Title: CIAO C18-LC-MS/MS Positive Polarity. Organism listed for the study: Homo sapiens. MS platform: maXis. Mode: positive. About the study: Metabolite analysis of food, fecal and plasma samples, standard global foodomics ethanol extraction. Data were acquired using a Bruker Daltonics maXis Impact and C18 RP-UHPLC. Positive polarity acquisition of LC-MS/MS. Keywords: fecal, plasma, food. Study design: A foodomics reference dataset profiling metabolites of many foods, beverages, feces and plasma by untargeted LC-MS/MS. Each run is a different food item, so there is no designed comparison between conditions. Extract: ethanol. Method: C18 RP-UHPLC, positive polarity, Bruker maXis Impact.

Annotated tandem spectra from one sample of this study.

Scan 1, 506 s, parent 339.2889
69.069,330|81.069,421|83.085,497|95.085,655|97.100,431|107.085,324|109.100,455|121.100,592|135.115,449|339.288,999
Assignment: Composition C21H39O3+; not identified further. Class: Glycerolipids. Estimated probability 1.00.
Peaks: 69.069 C5H9+; 81.069 C6H9+; 83.085 C6H11+; 95.085 C7H11+; 97.100 C7H13+; 107.085 C8H11+; 109.100 C8H13+; 135.115 C10H15+; 339.288 C21H39O3+ (precursor)

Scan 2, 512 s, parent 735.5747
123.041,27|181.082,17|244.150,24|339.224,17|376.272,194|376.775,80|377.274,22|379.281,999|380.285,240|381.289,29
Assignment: Composition C42H80NaO8+; not identified further. Class: Glycerolipids. Estimated probability 0.95.
Peaks: 379.281 C23H39O4+

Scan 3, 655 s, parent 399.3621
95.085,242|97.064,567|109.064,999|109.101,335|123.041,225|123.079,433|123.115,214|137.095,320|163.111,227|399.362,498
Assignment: Composition C28H47O+; not identified further. Class: Steroids and steroid derivatives. Estimated probability 0.95.
Peaks: 95.085 C7H11+; 97.064 C6H9O+; 109.064 C7H9O+; 109.101 C8H13+; 137.095 C9H13O+; 163.111 C11H15O+; 399.362 C28H47O+ (precursor)
Chance of each structure for C28H46O [M+H]+: CCC(C)CCCC(C)C1CCC2C3CCC4=CC(=O)CCC4(C)C3CCC12C (14%); 24-Methylenecholesterol, C=C(CCC(C)C1CCC2C3CC=C4CC(O)CCC4(C)C3CCC12C)C(C)C (8%); campest-4-en-3-one, CC(C)C(C)CCC(C)C1CCC2C3CCC4=CC(=O)CCC4(C)C3CCC12C (6%); CC(C)CCCC(C)C1CCC2C3CC(C)C4=CC(=O)CCC4(C)C3CCC12C (6%); CC(C)CCCC(C)C1CCC2C3C(C)CC4=CC(=O)CCC4(C)C3CCC12C (4%); not listed (62%)

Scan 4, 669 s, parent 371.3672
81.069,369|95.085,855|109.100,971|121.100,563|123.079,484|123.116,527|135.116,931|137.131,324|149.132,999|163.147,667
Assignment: Composition C27H47+; not identified further. Class: Steroids and steroid derivatives. Estimated probability 1.00.
Peaks: 81.069 C6H9+; 95.085 C7H11+; 109.100 C8H13+; 123.116 C9H15+; 135.116 C10H15+; 137.131 C10H17+; 149.132 C11H17+; 163.147 C12H19+

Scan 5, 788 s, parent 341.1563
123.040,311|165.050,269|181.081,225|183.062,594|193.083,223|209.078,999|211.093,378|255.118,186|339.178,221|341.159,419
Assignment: Composition C15H26NaO7+; not identified further. This ion alone may not settle the call. Estimated probability 0.91.
Peaks: 183.062 C7H12NaO4+; 193.083 C9H14NaO3+; 211.093 C9H16NaO4+; 341.159 C15H26NaO7+ (precursor)
